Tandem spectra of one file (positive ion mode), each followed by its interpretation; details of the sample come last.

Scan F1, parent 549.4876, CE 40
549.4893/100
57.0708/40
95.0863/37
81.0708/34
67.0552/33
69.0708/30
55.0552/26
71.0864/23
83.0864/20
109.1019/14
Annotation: Likely formula C35H66O5 ([M+H-H2O]+, ion C35H65O4+). Class: Glycerolipids. (p = 0.97). Elutes at 10.5 min.
Peak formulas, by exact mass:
- 55.0552 C4H7+
- 57.0708 C4H9+
- 67.0552 C5H7+
- 69.0708 C5H9+
- 71.0864 C5H11+
- 81.0708 C6H9+
- 83.0864 C6H11+
- 95.0863 C7H11+
- 109.1019 C8H13+
- 549.4893 precursor

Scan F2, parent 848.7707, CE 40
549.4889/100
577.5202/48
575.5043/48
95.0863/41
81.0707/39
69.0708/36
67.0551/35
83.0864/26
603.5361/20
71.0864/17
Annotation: [M+NH4]+ of TG 50:2, C53H98O6 (rule-based lipid annotation). Elutes at 10.5 min.
Peak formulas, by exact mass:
- 67.0551 C5H7+
- 69.0708 C5H9+
- 71.0864 C5H11+
- 81.0707 C6H9+
- 83.0864 C6H11+
- 95.0863 C7H11+

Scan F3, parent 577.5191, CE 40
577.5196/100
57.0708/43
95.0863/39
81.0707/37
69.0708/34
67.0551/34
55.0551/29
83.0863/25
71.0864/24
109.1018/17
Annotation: Composition C37H69O4+; not identified further. Class: Glycerolipids. (p = 1.00). Elutes at 10.5 min.
Peak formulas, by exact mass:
- 55.0551 C4H7+
- 57.0708 C4H9+
- 67.0551 C5H7+
- 69.0708 C5H9+
- 71.0864 C5H11+
- 81.0707 C6H9+
- 83.0863 C6H11+
- 95.0863 C7H11+
- 109.1018 C8H13+
- 577.5196 precursor

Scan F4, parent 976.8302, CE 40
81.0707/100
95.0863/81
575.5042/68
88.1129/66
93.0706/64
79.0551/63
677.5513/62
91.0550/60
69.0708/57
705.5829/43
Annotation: Composition C63H110NO6+; not identified further. Class: Glycerolipids. (p = 0.99). Elutes at 10.5 min.
Peak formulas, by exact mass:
- 69.0708 C5H9+
- 79.0551 C6H7+
- 81.0707 C6H9+
- 91.0550 C7H7+
- 93.0706 C7H9+
- 95.0863 C7H11+

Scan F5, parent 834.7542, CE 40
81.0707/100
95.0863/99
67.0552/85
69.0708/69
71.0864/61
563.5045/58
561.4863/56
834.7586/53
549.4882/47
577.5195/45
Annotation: Lipid: TG 49:2 (C52H96O6, [M+NH4]+). Elutes at 10.5 min.
Peak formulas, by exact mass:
- 67.0552 C5H7+
- 69.0708 C5H9+
- 71.0864 C5H11+
- 81.0707 C6H9+
- 95.0863 C7H11+
- 834.7586 precursor

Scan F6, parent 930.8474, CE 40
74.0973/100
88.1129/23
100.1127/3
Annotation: Composition C59H112NO6+; not identified further. Class: Glycerolipids. (p = 0.97). Elutes at 10.5 min.

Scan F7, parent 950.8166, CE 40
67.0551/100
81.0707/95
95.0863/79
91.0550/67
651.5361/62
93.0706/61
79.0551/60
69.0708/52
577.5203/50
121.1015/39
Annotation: Composition C61H108NO6+; not identified further. Class: Glycerolipids. (p = 1.00). Elutes at 10.5 min.
Peak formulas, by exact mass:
- 67.0551 C5H7+
- 69.0708 C5H9+
- 79.0551 C6H7+
- 81.0707 C6H9+
- 91.0550 C7H7+
- 93.0706 C7H9+
- 95.0863 C7H11+
- 121.1015 C9H13+

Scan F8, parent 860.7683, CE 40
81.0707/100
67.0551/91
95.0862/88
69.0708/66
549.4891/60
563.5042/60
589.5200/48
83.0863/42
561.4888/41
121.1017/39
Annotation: Lipid: TG 51:3 (C54H98O6, [M+NH4]+). Elutes at 10.5 min.
Peak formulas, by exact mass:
- 67.0551 C5H7+
- 69.0708 C5H9+
- 81.0707 C6H9+
- 83.0863 C6H11+
- 95.0862 C7H11+
- 121.1017 C9H13+

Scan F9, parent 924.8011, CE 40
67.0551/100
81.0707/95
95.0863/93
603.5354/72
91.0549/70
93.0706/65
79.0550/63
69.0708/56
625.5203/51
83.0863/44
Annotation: triacylglycerol; TG 56:6; C59H102O6; [M+NH4]+. Elutes at 10.5 min.
Peak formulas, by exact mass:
- 67.0551 C5H7+
- 69.0708 C5H9+
- 79.0550 C6H7+
- 81.0707 C6H9+
- 83.0863 C6H11+
- 91.0549 C7H7+
- 93.0706 C7H9+
- 95.0863 C7H11+

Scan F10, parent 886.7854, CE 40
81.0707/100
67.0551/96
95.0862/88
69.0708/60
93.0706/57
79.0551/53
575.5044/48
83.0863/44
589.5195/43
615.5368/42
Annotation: Level 3: TG 53:4 | C56H100O6 | [M+NH4]+. Elutes at 10.6 min.
Peak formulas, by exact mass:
- 67.0551 C5H7+
- 69.0708 C5H9+
- 79.0551 C6H7+
- 81.0707 C6H9+
- 83.0863 C6H11+
- 93.0706 C7H9+
- 95.0862 C7H11+
- 615.5368 C40H71O4+

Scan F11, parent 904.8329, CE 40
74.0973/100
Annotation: Composition C57H110NO6+; not identified further. Class: Glycerolipids. (p = 0.94). Elutes at 10.6 min.

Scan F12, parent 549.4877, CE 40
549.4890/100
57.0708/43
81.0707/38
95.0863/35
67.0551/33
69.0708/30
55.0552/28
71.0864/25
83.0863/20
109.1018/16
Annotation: Likely formula C35H66O5 ([M+H-H2O]+, ion C35H65O4+). Class: Glycerolipids. (p = 0.97). Elutes at 10.6 min.
Peak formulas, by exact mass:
- 55.0552 C4H7+
- 57.0708 C4H9+
- 67.0551 C5H7+
- 69.0708 C5H9+
- 71.0864 C5H11+
- 81.0707 C6H9+
- 83.0863 C6H11+
- 95.0863 C7H11+
- 109.1018 C8H13+
- 549.4890 precursor

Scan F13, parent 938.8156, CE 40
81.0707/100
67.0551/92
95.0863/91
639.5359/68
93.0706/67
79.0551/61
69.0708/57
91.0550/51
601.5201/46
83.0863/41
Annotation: Composition C60H108NO6+; not identified further. Class: Glycerolipids. (p = 0.93). Elutes at 10.6 min.
Peak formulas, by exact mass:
- 67.0551 C5H7+
- 69.0708 C5H9+
- 79.0551 C6H7+
- 81.0707 C6H9+
- 83.0863 C6H11+
- 91.0550 C7H7+
- 93.0706 C7H9+
- 95.0863 C7H11+

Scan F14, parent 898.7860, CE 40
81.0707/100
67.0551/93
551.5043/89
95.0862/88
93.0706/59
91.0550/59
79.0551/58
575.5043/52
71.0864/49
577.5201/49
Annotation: Level 3: TG 54:5 | C57H100O6 | [M+NH4]+. Elutes at 10.6 min.
Peak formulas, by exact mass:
- 67.0551 C5H7+
- 71.0864 C5H11+
- 79.0551 C6H7+
- 81.0707 C6H9+
- 91.0550 C7H7+
- 93.0706 C7H9+
- 95.0862 C7H11+

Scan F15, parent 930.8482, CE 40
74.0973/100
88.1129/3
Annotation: Composition C59H112NO6+; not identified further. Class: Glycerolipids. (p = 0.97). Elutes at 10.6 min.

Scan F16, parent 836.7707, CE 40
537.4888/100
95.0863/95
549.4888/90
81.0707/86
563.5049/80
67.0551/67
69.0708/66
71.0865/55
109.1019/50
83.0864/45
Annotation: triacylglycerol; TG 49:1; C52H98O6; [M+NH4]+. Sum composition; the individual chains are not resolved. Elutes at 10.6 min.
Peak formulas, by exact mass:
- 67.0551 C5H7+
- 69.0708 C5H9+
- 71.0865 C5H11+
- 81.0707 C6H9+
- 83.0864 C6H11+
- 95.0863 C7H11+
- 109.1019 C8H13+

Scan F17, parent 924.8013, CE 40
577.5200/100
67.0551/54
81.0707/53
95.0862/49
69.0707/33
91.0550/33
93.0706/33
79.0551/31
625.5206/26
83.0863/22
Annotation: triacylglycerol; TG 56:6; C59H102O6; [M+NH4]+. Elutes at 10.6 min.
Peak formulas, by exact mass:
- 67.0551 C5H7+
- 69.0707 C5H9+
- 79.0551 C6H7+
- 81.0707 C6H9+
- 83.0863 C6H11+
- 91.0550 C7H7+
- 93.0706 C7H9+
- 95.0862 C7H11+

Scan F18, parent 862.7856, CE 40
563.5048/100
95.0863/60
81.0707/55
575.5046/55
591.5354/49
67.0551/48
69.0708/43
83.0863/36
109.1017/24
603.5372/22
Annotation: [M+NH4]+ of TG 51:2, C54H100O6 (rule-based lipid annotation). Elutes at 10.6 min.
Peak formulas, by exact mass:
- 67.0551 C5H7+
- 69.0708 C5H9+
- 81.0707 C6H9+
- 83.0863 C6H11+
- 95.0863 C7H11+
- 109.1017 C8H13+
- 603.5372 C39H71O4+

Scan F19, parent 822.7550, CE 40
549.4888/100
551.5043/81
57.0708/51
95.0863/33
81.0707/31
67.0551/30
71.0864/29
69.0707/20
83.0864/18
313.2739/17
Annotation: triacylglycerol; TG 48:1; C51H96O6; [M+NH4]+. Elutes at 10.6 min.
Peak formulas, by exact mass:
- 57.0708 C4H9+
- 67.0551 C5H7+
- 69.0707 C5H9+
- 71.0864 C5H11+
- 81.0707 C6H9+
- 83.0864 C6H11+
- 95.0863 C7H11+

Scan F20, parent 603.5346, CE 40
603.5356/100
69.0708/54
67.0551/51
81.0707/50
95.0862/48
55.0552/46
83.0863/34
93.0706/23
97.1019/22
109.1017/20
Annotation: Composition C39H71O4+; not identified further. Class: Glycerolipids. (p = 1.00). Elutes at 10.6 min.
Peak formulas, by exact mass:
- 55.0552 C4H7+
- 67.0551 C5H7+
- 69.0708 C5H9+
- 81.0707 C6H9+
- 83.0863 C6H11+
- 93.0706 C7H9+
- 95.0862 C7H11+
- 97.1019 C7H13+
- 109.1017 C8H13+
- 603.5356 precursor

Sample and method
Organism: Homo sapiens; Rickettsia parkeri
MS platform: Thermo Q Exactive HF hybrid Orbitrap
Treatment: Rickettsia parkeri infection
Material: A549 cells
Strain: A549
Time: 4 days
Title: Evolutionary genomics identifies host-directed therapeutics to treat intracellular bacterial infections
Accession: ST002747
